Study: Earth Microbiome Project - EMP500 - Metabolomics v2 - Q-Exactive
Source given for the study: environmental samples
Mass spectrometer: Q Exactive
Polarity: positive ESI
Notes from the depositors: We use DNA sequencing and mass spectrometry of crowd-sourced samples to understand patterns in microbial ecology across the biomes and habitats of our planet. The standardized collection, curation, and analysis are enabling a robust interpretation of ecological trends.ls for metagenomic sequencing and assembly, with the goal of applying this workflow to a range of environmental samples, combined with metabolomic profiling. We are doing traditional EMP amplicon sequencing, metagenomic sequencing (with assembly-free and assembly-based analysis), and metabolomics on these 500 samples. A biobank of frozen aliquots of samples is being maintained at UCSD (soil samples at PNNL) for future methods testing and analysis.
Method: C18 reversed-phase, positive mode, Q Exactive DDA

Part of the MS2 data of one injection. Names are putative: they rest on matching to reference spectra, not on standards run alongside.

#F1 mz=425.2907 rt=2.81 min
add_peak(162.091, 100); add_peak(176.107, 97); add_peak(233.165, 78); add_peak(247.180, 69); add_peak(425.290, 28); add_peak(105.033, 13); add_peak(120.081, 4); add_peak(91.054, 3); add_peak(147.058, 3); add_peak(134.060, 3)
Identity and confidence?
Ion C25H37N4O2+, likely [M+H]+ of C25H36N4O2; structure open. Likely class: Benzene and substituted derivatives.
Annotated peaks: 105.033: C7H5O+; 162.091: C10H12NO+; 176.107: C11H14NO+; 233.165: C14H21N2O+; 247.180: C15H23N2O+; 425.290: C25H37N4O2+ precursor
Chance of each structure for C25H36N4O2 [M+H]+: O=C(Cc1ccccc1)NCCCNCCCCNCCCNC(=O)c1ccccc1 (in silico) 0.13; something else 0.87

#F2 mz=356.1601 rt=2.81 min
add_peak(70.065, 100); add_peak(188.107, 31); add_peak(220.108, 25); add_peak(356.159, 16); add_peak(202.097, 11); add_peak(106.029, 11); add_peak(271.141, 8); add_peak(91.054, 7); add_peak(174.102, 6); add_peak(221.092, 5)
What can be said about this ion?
Ion C19H22N3O4+, likely [M+H]+ of C19H21N3O4; structure open.
Annotated peaks: 70.065: C4H8N+; 91.054: C7H7+; 106.029: C6H4NO+; 174.102: C10H12N3+; 188.107: C12H14NO+; 202.097: C11H12N3O+; 220.108: C11H14N3O2+; 221.092: C11H13N2O3+; 356.159: C19H22N3O4+ precursor

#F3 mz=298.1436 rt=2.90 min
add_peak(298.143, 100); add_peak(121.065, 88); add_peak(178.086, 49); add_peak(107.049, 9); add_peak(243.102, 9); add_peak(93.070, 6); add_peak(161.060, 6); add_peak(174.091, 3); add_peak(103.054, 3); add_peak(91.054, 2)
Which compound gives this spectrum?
Ion formula C18H20NO3+; adduct and structure open.
Annotated peaks: 93.070: C7H9+; 107.049: C7H7O+; 121.065: C8H9O+; 161.060: C10H9O2+; 178.086: C10H12NO2+; 243.102: C15H15O3+ (C3H5N lost); 298.143: C18H20NO3+ precursor

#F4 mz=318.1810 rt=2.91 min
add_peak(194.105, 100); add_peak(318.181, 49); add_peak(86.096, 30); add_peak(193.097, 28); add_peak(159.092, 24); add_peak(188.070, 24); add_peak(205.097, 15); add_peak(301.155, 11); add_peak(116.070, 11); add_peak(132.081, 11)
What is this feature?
Best ion formula, uncertain: C17H24N3O3+.
Annotated peaks: 86.096: C5H12N+; 116.070: C5H10NO2+; 132.081: C9H10N+; 159.092: C10H11N2+; 188.070: C11H10NO2+; 193.097: C10H13N2O2+; 194.105: C10H14N2O2+•; 205.097: C11H13N2O2+; 301.155: C17H21N2O3+ (NH3 lost); 318.181: C17H24N3O3+ precursor

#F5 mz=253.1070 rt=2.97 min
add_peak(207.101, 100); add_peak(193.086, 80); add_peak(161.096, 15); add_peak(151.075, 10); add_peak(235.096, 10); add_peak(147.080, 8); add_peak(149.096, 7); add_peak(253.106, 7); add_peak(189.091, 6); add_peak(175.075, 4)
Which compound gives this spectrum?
Ion C13H17O5+, likely [M+H]+ of C13H16O5; structure open.
Annotated peaks: 147.080: C10H11O+; 149.096: C10H13O+; 151.075: C9H11O2+; 161.096: C11H13O+ (C2H4O4 lost); 175.075: C11H11O2+ (C2H6O3 lost); 189.091: C12H13O2+ (CH2O2 + H2O lost); 193.086: C11H13O3+ (C2H4O2 lost); 207.101: C12H15O3+ (CH2O2 lost); 235.096: C13H15O4+ (H2O lost); 253.106: C13H17O5+ precursor

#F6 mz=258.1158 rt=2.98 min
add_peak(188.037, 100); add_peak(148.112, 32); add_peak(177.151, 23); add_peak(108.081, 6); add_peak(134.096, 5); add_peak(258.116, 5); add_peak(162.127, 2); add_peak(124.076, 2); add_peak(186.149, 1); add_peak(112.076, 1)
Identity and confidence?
C12H20NO3S+ fits the precursor and fragments; [M+H]+ of C12H19NO3S. Structure not assigned.
Annotated peaks: 108.081: C7H10N+; 134.096: C9H12N+; 148.112: C10H14N+; 177.151: C12H19N+•; 188.037: C7H10NO3S+ (C5H10 lost); 258.116: C12H20NO3S+ precursor

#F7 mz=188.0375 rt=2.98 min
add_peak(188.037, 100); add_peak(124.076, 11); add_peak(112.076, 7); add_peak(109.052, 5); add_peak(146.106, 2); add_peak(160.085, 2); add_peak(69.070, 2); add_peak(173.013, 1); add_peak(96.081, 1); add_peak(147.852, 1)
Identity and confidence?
Best ion formula, uncertain: C7H10NO3S+.
Annotated peaks: 69.070: C5H9+; 96.081: C6H10N+ (CO3S lost); 109.052: C6H7NO+•; 112.076: C6H10NO+ (CO2S lost); 124.076: C7H10NO+ (O2S lost); 173.013: C6H7NO3S+•; 188.037: C7H10NO3S+ precursor

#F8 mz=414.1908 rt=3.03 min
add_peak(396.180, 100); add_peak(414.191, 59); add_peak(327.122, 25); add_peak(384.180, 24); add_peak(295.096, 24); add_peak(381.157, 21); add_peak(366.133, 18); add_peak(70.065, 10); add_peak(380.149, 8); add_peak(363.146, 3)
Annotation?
Ion C23H28NO6+, likely [M+H]+ of C23H27NO6; structure open.
Annotated peaks: 70.065: C4H8N+; 295.096: C18H15O4+; 327.122: C19H19O5+ (C4H9NO lost); 366.133: C21H20NO5+ (C2H8O lost); 380.149: C22H22NO5+ (CH6O lost); 381.157: C22H23NO5+•; 384.180: C22H26NO5+ (CH2O lost); 396.180: C23H26NO5+ (H2O lost); 414.191: C23H28NO6+ precursor

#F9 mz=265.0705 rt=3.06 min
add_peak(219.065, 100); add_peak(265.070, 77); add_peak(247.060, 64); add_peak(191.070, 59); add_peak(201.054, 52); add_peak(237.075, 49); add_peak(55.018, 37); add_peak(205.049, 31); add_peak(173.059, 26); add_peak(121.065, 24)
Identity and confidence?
Ion formula C13H13O6+; adduct and structure open.
Annotated peaks: 55.018: C3H3O+; 121.065: C8H9O+; 173.059: C11H9O2+ (C2H4O4 lost); 191.070: C11H11O3+ (C2H2O3 lost); 201.054: C12H9O3+ (CH2O2 + H2O lost); 205.049: C11H9O4+ (C2H4O2 lost); 219.065: C12H11O4+ (CH2O2 lost); 237.075: C12H13O5+ (CO lost); 247.060: C13H11O5+ (H2O lost); 265.070: C13H13O6+ precursor

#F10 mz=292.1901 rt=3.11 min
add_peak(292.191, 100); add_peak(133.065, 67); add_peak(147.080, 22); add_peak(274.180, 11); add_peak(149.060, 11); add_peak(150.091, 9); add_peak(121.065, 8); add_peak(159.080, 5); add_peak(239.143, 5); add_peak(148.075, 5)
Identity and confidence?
Ion formula C17H26NO3+; adduct and structure open.
Annotated peaks: 121.065: C8H9O+; 133.065: C9H9O+; 147.080: C10H11O+; 148.075: C9H10NO+; 149.060: C9H9O2+; 150.091: C9H12NO+; 159.080: C11H11O+; 239.143: C17H19O+ (2 H2O + NH3 lost); 274.180: C17H24NO2+ (H2O lost); 292.191: C17H26NO3+ precursor

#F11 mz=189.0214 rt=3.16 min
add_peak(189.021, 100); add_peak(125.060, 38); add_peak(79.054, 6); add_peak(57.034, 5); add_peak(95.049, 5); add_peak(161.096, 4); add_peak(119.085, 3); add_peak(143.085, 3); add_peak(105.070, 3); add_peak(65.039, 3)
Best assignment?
Ion C7H9O4S+, likely [M+H]+ of C7H8O4S; structure open.
Annotated peaks: 57.034: C3H5O+; 65.039: C5H5+; 79.054: C6H7+; 95.049: C6H7O+ (CH2O3S lost); 125.060: C7H9O2+ (O2S lost); 189.021: C7H9O4S+ precursor
Chance of each structure for C7H8O4S [M+H]+: p-Cresol sulfate, Cc1ccc(OS(=O)(=O)O)cc1 0.26; O=S1(=O)OC2C3CC(C=C31)C2O 0.04; o-cresol sulfate, Cc1ccccc1OS(=O)(=O)O 0.04; something else 0.66

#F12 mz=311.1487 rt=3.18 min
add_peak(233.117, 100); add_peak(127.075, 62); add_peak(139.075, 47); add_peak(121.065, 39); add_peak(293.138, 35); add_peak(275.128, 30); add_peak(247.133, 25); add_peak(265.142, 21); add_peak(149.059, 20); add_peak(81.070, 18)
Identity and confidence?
Ion C16H23O6+, likely [M+H]+ of C16H22O6; structure open.
Annotated peaks: 81.070: C6H9+; 121.065: C8H9O+; 127.075: C7H11O2+; 139.075: C8H11O2+; 149.059: C9H9O2+; 233.117: C14H17O3+ (C2H6O3 lost); 247.133: C15H19O3+ (CH2O2 + H2O lost); 265.142: C15H21O4+ (CH2O2 lost); 275.128: C16H19O4+ (2 H2O lost); 293.138: C16H21O5+ (H2O lost)

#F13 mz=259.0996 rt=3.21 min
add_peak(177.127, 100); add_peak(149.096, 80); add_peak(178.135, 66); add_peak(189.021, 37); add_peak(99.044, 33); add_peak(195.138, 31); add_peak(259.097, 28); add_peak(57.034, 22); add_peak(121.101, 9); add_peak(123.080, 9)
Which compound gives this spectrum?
Best ion formula, uncertain: C12H19O4S+.
Annotated peaks: 57.034: C3H5O+; 99.044: C5H7O2+; 123.080: C8H11O+; 149.096: C10H13O+; 177.127: C12H17O+ (H2O3S lost); 178.135: C12H18O+•; 189.021: C7H9O4S+ (C5H10 lost); 195.138: C12H19O2+ (O2S lost); 259.097: C12H19O4S+ precursor

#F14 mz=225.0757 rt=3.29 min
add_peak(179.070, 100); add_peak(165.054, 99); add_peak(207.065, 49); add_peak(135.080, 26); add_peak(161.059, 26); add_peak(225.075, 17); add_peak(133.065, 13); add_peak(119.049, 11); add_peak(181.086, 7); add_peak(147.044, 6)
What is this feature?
Level 3: related to the [M+H]+ ion of 7,8-dihydroxy-3,5,7-trimethyl-8H-isochromen-6-one, CC1=CC2=C(C)C(=O)C(C)(O)C(O)C2=CO1, with +O -CH2 (+1.9793 Da). That gives C11H12O5 ([M+H]+). The formula is firmer than the structure.
Annotated peaks: 119.049: C8H7O+; 133.065: C9H9O+ (C2H4O4 lost); 135.080: C9H11O+ (C2H2O4 lost); 147.044: C9H7O2+ (C2H6O3 lost); 161.059: C10H9O2+ (CH2O2 + H2O lost); 165.054: C9H9O3+ (C2H4O2 lost); 179.070: C10H11O3+ (CH2O2 lost); 207.065: C11H11O4+ (H2O lost); 225.075: C11H13O5+ precursor

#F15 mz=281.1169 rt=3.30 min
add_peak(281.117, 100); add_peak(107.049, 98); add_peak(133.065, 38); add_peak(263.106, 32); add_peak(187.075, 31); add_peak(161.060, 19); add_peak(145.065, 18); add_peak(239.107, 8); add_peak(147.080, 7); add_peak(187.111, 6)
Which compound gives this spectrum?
Level 3: related to the [M+H-H2O]+ ion of Enterodiol, OCC(Cc1cccc(O)c1)C(CO)Cc1cccc(O)c1, with -H4 (-4.0313 Da). Ion formula C18H17O3+. Treat the relationship as a lead only.
Annotated peaks: 107.049: C7H7O+; 133.065: C9H9O+; 145.065: C10H9O+; 147.080: C10H11O+; 263.106: C18H15O2+ (H2O lost); 281.117: C18H17O3+ precursor

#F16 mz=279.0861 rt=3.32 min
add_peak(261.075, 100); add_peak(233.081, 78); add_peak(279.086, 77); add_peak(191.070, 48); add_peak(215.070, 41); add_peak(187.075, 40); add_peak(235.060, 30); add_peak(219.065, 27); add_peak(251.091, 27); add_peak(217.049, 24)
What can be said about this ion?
Ion formula C14H15O6+; adduct and structure open.
Annotated peaks: 187.075: C12H11O2+ (C2H4O4 lost); 191.070: C11H11O3+ (C3H4O3 lost); 215.070: C13H11O3+ (CH2O2 + H2O lost); 217.049: C12H9O4+ (C2H6O2 lost); 219.065: C12H11O4+ (C2H4O2 lost); 233.081: C13H13O4+ (CH2O2 lost); 235.060: C12H11O5+ (C2H4O lost); 251.091: C13H15O5+ (CO lost); 261.075: C14H13O5+ (H2O lost); 279.086: C14H15O6+ precursor

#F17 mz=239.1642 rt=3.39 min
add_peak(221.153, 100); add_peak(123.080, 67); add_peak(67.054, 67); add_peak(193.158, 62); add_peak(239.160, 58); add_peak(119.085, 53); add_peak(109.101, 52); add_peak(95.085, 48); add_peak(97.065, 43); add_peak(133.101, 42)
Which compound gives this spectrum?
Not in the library, but it fragments like 7-methylidene-10-oxo-4-propan-2-ylundec-5-enoic acid (C=C(C=CC(CCC(=O)O)C(C)C)CCC(C)=O) offset by -14.0157 = -CH2. That gives C14H22O3 ([M+H]+). Treat the relationship as a lead only.
Annotated peaks: 67.054: C5H7+; 95.085: C7H11+; 97.065: C6H9O+; 109.101: C8H13+; 119.085: C9H11+; 123.080: C8H11O+; 193.158: C13H21O+ (CH2O2 lost); 221.153: C14H21O2+ (H2O lost)

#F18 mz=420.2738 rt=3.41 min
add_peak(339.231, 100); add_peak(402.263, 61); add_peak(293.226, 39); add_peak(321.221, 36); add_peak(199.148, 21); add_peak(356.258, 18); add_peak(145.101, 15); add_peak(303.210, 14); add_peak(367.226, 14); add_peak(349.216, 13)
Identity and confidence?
Ion formula C24H38NO5+; adduct and structure open. Likely class: Steroids and steroid derivatives.
Annotated peaks: 145.101: C11H13+; 199.148: C15H19+; 293.226: C22H29+; 303.210: C23H27+; 321.221: C23H29O+ (CH9NO4 lost); 339.231: C23H31O2+ (CH7NO3 lost); 349.216: C24H29O2+ (H9NO3 lost); 356.258: C23H34NO2+ (CH2O2 + H2O lost); 367.226: C24H31O3+ (2 H2O + NH3 lost); 402.263: C24H36NO4+ (H2O lost)

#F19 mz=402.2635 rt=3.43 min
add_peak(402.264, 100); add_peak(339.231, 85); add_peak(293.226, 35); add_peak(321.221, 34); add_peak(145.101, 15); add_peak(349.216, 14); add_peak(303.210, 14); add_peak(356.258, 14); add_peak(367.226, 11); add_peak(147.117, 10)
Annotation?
Ion formula C24H36NO4+; adduct and structure open. Likely class: Steroids and steroid derivatives.
Annotated peaks: 145.101: C11H13+; 147.117: C11H15+; 293.226: C22H29+; 303.210: C23H27+ (CH9NO4 lost); 321.221: C23H29O+ (CH7NO3 lost); 339.231: C23H31O2+ (CH5NO2 lost); 349.216: C24H29O2+ (2 H2O + NH3 lost); 356.258: C23H34NO2+ (CH2O2 lost); 367.226: C24H31O3+ (H2O + NH3 lost); 402.264: C24H36NO4+ precursor

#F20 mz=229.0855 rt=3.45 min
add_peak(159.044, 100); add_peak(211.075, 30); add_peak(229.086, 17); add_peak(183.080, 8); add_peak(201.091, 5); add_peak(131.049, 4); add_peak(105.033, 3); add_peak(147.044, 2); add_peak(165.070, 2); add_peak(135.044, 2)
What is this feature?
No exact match. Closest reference: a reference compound, CCC1C(=O)OC23C=CC4C(C(=O)OC)=COC(OC12)C43 ([M+H-H2O]+ 275.0914), shifted by -46.0055 (-CH2O2). Ion formula C14H13O3+. Treat the relationship as a lead only.
Annotated peaks: 135.044: C8H7O2+ (C6H6O lost); 159.044: C10H7O2+ (C4H6O lost); 165.070: C13H9+ (CH2O2 + H2O lost); 183.080: C13H11O+ (CH2O2 lost); 201.091: C13H13O2+ (CO lost); 211.075: C14H11O2+ (H2O lost); 229.086: C14H13O3+ precursor

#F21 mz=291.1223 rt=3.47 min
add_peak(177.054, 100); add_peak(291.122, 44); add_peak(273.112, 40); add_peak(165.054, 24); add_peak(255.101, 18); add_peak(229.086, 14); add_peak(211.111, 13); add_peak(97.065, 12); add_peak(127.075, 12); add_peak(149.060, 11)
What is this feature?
Ion formula C16H19O5+; adduct and structure open.
Annotated peaks: 97.065: C6H9O+; 127.075: C7H11O2+; 149.060: C9H9O2+; 165.054: C9H9O3+; 177.054: C10H9O3+; 211.111: C15H15O+ (CH4O4 lost); 229.086: C14H13O3+ (C2H6O2 lost); 255.101: C16H15O3+ (2 H2O lost); 273.112: C16H17O4+ (H2O lost); 291.122: C16H19O5+ precursor
Chance of each structure for C16H18O5 [M+H]+: CC(=CCc1cc(C)c2c(c1O)C(=O)OC2)CCC(=O)O 0.13; CC(=CCc1cc2c(c(C)c1O)COC2=O)CCC(=O)O (in silico) 0.04; something else 0.83

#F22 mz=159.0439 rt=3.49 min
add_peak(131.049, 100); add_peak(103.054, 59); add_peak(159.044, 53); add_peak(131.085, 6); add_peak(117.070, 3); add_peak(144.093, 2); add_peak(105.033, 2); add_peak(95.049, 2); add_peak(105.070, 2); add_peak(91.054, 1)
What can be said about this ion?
Ion formula C10H7O2+; adduct and structure open.
Annotated peaks: 103.054: C8H7+ (C2O2 lost); 131.049: C9H7O+ (CO lost); 159.044: C10H7O2+ precursor

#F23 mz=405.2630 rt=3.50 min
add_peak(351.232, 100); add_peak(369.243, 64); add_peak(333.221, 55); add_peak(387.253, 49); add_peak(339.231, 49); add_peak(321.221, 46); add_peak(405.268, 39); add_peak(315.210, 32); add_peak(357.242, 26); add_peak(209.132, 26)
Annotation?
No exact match. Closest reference: Dehydrocholic acid, CC(CCC(=O)O)C1CCC2C3C(=O)CC4CC(=O)CCC4(C)C3CC(=O)C12C ([M+H]+ 403.2479), shifted by +2.0157 (+H2). Likely C24H36O5, observed as [M+H]+. The formula is firmer than the structure.
Annotated peaks: 209.132: C16H17+; 321.221: C23H29O+ (CH8O4 lost); 333.221: C24H29O+ (H8O4 lost); 339.231: C23H31O2+ (CH6O3 lost); 351.232: C24H31O2+ (3 H2O lost); 369.243: C24H33O3+ (2 H2O lost); 387.253: C24H35O4+ (H2O lost); 405.268: C24H37O5+ precursor

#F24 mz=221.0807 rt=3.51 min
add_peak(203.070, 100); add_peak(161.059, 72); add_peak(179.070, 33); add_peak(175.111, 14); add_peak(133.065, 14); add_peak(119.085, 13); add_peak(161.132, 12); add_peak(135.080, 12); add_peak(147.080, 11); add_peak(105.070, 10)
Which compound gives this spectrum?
Ion formula C12H13O4+; adduct and structure open.
Annotated peaks: 105.070: C8H9+; 119.085: C9H11+; 133.065: C9H9O+ (C3H4O3 lost); 135.080: C9H11O+ (C3H2O3 lost); 147.080: C10H11O+ (C2H2O3 lost); 161.059: C10H9O2+ (C2H4O2 lost); 179.070: C10H11O3+ (C2H2O lost); 203.070: C12H11O3+ (H2O lost)

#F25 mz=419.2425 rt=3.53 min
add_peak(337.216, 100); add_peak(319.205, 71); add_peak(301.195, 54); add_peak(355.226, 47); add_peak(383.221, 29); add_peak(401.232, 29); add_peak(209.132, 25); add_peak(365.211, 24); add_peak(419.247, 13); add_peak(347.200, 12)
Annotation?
Ion C24H35O6+, likely [M+H]+ of C24H34O6; structure open. Likely class: Steroids and steroid derivatives.
Annotated peaks: 209.132: C16H17+; 301.195: C23H25+; 319.205: C23H27O+; 337.216: C23H29O2+ (CH6O4 lost); 347.200: C24H27O2+ (H8O4 lost); 355.226: C23H31O3+ (CH2O2 + H2O lost); 365.211: C24H29O3+ (3 H2O lost); 383.221: C24H31O4+ (2 H2O lost); 401.232: C24H33O5+ (H2O lost); 419.247: C24H35O6+ precursor

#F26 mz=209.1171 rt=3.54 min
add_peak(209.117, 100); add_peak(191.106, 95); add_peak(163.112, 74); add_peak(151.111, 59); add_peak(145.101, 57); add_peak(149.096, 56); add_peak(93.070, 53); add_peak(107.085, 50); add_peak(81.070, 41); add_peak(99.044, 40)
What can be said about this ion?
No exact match. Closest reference: Dihydrojasmonic Acid, CCCCCC1C(=O)CCC1CC(=O)O ([M+H-2H2O]+ 177.1274), shifted by +31.9898 (+O2). Ion formula C12H17O3+. The scaffold is a hypothesis.
Annotated peaks: 81.070: C6H9+; 93.070: C7H9+; 99.044: C5H7O2+; 107.085: C8H11+; 149.096: C10H13O+ (C2H4O2 lost); 191.106: C12H15O2+ (H2O lost); 209.117: C12H17O3+ precursor

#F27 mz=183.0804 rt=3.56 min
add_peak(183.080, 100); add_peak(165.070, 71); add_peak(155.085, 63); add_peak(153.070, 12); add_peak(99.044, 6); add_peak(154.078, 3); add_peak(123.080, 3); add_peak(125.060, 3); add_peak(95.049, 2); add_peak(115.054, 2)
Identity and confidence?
Ion formula C13H11O+; adduct and structure open.
Annotated peaks: 153.070: C12H9+ (CH2O lost); 155.085: C12H11+ (CO lost); 165.070: C13H9+ (H2O lost); 183.080: C13H11O+ precursor

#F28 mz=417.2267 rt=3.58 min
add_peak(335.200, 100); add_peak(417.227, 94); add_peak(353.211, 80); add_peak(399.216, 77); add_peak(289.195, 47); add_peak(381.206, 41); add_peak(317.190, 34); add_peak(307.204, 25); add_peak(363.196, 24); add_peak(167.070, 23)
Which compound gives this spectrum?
Ion C24H33O6+, likely [M+H]+ of C24H32O6; structure open. Likely class: Steroids and steroid derivatives.
Annotated peaks: 167.070: C9H11O3+; 289.195: C22H25+; 307.204: C22H27O+; 317.190: C23H25O+; 335.200: C23H27O2+ (CH6O4 lost); 353.211: C23H29O3+ (CH2O2 + H2O lost); 363.196: C24H27O3+ (3 H2O lost); 381.206: C24H29O4+ (2 H2O lost); 399.216: C24H31O5+ (H2O lost); 417.227: C24H33O6+ precursor
Chance of each structure for C24H32O6 [M+H]+: Hellebrigenin, CC12CCC3C(CCC4(O)CC(O)CCC34C=O)C1(O)CCC2c1ccc(=O)oc1 0.30; CC(CCC(=O)O)C1CCC2C3C(=O)CC4CC(=O)CC(=O)C4(C)C3CC(=O)C12C (in silico) 0.03; something else 0.67

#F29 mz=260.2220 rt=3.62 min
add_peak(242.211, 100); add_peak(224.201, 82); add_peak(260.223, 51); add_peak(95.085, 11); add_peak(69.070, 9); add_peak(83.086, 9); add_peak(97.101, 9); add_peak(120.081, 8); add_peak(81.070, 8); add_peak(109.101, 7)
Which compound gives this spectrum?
Ion C14H30NO3+, likely [M+H]+ of C14H29NO3; structure open. Likely class: Fatty Acyls.
Annotated peaks: 69.070: C5H9+; 81.070: C6H9+; 83.086: C6H11+; 95.085: C7H11+; 97.101: C7H13+; 109.101: C8H13+; 120.081: C8H10N+; 224.201: C14H26NO+ (2 H2O lost); 242.211: C14H28NO2+ (H2O lost); 260.223: C14H30NO3+ precursor

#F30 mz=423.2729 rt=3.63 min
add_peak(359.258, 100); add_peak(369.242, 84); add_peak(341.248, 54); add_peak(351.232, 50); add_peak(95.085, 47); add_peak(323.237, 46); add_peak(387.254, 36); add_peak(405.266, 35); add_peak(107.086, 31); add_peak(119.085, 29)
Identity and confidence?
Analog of 3a-7,12-diketo-cholanic-acid (CC(CCC(=O)O)C1CCC2C3C(=O)CC4CC(O)CCC4(C)C3CC(=O)C12C); mass difference +18.0106, +H2O. That gives C24H39O6+. Treat the relationship as a lead only.
Annotated peaks: 95.085: C7H11+; 107.086: C8H11+; 119.085: C9H11+; 323.237: C23H31O+; 341.248: C23H33O2+ (CH6O4 lost); 351.232: C24H31O2+ (H8O4 lost); 359.258: C23H35O3+ (CH2O2 + H2O lost); 369.242: C24H33O3+ (3 H2O lost)

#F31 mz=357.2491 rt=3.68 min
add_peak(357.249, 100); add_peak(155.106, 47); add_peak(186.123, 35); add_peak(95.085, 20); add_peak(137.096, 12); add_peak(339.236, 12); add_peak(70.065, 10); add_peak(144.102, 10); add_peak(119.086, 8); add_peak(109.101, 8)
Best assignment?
Ion C17H33N4O4+, likely [M+H]+ of C17H32N4O4; structure open.
Annotated peaks: 70.065: C4H8N+; 95.085: C7H11+; 109.101: C8H13+; 119.086: C9H11+; 137.096: C9H13O+; 144.102: C7H14NO2+; 155.106: C9H15O2+; 186.123: C8H16N3O2+; 357.249: C17H33N4O4+ precursor

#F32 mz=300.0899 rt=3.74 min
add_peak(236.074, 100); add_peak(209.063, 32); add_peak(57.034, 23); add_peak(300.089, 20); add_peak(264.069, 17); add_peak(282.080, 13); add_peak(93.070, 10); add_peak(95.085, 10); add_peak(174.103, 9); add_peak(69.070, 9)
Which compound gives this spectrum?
Best ion formula, uncertain: C13H18NO5S+.
Annotated peaks: 57.034: C3H5O+; 69.070: C5H9+; 93.070: C7H9+; 95.085: C7H11+; 209.063: C11H13O2S+ (C2H5NO3 lost); 236.074: C12H14NO2S+ (CH2O2 + H2O lost); 264.069: C13H14NO3S+ (2 H2O lost); 282.080: C13H16NO4S+ (H2O lost); 300.089: C13H18NO5S+ precursor

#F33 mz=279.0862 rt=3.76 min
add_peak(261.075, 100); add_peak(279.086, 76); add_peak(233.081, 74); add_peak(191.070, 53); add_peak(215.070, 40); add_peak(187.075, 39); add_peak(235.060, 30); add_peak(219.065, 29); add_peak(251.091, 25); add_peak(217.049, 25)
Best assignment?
Ion formula C14H15O6+; adduct and structure open.
Annotated peaks: 187.075: C12H11O2+ (C2H4O4 lost); 191.070: C11H11O3+ (C3H4O3 lost); 215.070: C13H11O3+ (CH2O2 + H2O lost); 217.049: C12H9O4+ (C2H6O2 lost); 219.065: C12H11O4+ (C2H4O2 lost); 233.081: C13H13O4+ (CH2O2 lost); 235.060: C12H11O5+ (C2H4O lost); 251.091: C13H15O5+ (CO lost); 261.075: C14H13O5+ (H2O lost); 279.086: C14H15O6+ precursor

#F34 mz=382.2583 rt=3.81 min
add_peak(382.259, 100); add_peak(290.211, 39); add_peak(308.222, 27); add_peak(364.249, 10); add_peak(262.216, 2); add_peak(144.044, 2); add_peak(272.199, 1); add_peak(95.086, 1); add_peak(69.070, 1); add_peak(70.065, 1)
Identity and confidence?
Ion C21H36NO5+, likely [M+H]+ of C21H35NO5; structure open.
Annotated peaks: 144.044: C9H6NO+; 262.216: C17H28NO+; 290.211: C18H28NO2+ (C3H8O3 lost); 308.222: C18H30NO3+ (C3H6O2 lost); 364.249: C21H34NO4+ (H2O lost); 382.259: C21H36NO5+ precursor

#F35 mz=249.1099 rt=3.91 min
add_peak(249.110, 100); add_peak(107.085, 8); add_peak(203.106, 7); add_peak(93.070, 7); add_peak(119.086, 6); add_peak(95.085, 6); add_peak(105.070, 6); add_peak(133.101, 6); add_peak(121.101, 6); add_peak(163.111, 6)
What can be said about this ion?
Ion C12H18NaO4+, likely [M+Na]+ of C12H18O4; structure open.
Annotated peaks: 93.070: C7H9+; 95.085: C7H11+; 105.070: C8H9+; 107.085: C8H11+; 119.086: C9H11+; 163.111: C11H15O+ (CH3NaO3 lost); 249.110: C12H18NaO4+ precursor

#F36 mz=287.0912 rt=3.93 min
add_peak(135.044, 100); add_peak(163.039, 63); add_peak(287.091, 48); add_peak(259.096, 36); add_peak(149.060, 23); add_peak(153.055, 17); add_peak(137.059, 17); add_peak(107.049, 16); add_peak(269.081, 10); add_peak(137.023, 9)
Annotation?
Ion C16H15O5+, likely [M+H]+ of C16H14O5; structure open. Likely class: Isoflavonoids.
Annotated peaks: 107.049: C7H7O+; 135.044: C8H7O2+; 137.023: C7H5O3+; 137.059: C8H9O2+; 149.060: C9H9O2+; 153.055: C8H9O3+; 163.039: C9H7O3+; 259.096: C15H15O4+ (CO lost); 269.081: C16H13O4+ (H2O lost); 287.091: C16H15O5+ precursor

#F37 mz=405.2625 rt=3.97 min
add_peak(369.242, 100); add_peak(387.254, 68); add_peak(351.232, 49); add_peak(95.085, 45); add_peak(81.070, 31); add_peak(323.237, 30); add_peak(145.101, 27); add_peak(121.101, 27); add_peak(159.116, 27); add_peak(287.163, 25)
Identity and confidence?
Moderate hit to 3a-7,12-diketo-cholanic-acid, CC(CCC(=O)O)C1CCC2C3C(=O)CC4CC(O)CCC4(C)C3CC(=O)C12C; C24H36O5 as [M+H]+. The formula is firmer than the structure. Belongs to Steroids and steroid derivatives.
Annotated peaks: 95.085: C7H11+; 145.101: C11H13+; 159.116: C12H15+; 323.237: C23H31O+ (CH6O4 lost); 351.232: C24H31O2+ (3 H2O lost); 369.242: C24H33O3+ (2 H2O lost); 387.254: C24H35O4+ (H2O lost)

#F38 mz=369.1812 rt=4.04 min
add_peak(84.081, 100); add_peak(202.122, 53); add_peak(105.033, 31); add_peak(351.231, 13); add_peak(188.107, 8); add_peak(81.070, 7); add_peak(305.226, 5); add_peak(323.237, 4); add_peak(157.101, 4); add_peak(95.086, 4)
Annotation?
Ion C21H25N2O4+, likely [M+H]+ of C21H24N2O4; structure open.
Annotated peaks: 81.070: C6H9+; 84.081: C5H10N+; 105.033: C7H5O+; 157.101: C12H13+; 188.107: C12H14NO+; 202.122: C13H16NO+
Chance of each structure for C21H24N2O4 [M+H]+: O=C(Cc1ccccc1)NCCCCC(NC(=O)c1ccccc1)C(=O)O (in silico) 0.13; phenacyl 2-amino-6-benzamidohexanoate, NC(CCCCNC(=O)c1ccccc1)C(=O)OCC(=O)c1ccccc1 0.06; something else 0.81
